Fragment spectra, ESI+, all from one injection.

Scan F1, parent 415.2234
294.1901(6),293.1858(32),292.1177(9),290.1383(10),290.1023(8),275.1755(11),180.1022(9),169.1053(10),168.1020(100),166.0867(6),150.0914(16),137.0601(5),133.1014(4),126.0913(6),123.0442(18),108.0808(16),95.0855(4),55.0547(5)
Peaks explained: 293.1858 C16H25N2O3+, 168.1020 C9H14NO2+, 150.0914 C9H12NO+, 123.0442 C7H7O2+. Ion formula C23H31N2O5+; adduct and structure open. Observed at 3.7 min.

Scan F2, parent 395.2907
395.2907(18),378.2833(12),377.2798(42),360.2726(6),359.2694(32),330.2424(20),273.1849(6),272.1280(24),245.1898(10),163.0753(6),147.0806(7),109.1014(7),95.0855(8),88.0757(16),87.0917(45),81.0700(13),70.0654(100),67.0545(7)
Peaks explained: 377.2798 C22H37N2O3+, 87.0917 C4H11N2+, 70.0654 C4H8N+. C22H39N2O4+; most likely C22H38N2O4 as [M+H]+. No structure assigned. Observed at 3.8 min.

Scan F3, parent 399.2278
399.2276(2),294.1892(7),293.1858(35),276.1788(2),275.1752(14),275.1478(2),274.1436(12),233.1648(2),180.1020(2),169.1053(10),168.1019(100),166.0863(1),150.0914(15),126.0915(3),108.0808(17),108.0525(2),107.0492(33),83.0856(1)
Best ion formula, uncertain: C23H31N2O4+. Observed at 3.8 min.

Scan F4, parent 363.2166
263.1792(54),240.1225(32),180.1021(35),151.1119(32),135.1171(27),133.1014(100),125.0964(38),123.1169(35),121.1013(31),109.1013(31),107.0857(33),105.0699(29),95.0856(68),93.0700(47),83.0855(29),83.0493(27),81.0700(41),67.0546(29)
Fragments: 263.1792 C20H23+, 133.1014 C10H13+, 95.0856 C7H11+. C21H31O5+; most likely C21H30O5 as [M+H]+. No structure assigned. Observed at 3.5 min.

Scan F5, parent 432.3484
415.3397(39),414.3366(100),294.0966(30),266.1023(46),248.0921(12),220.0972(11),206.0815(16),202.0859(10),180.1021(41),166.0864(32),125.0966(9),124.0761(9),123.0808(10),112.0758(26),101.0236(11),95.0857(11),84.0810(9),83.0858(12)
Assigned ions: 414.3366 C27H44NO2+, 180.1021 C10H14NO2+. C27H46NO3+; most likely C27H45NO3 as [M+H]+. No structure assigned. Observed at 3.6 min.

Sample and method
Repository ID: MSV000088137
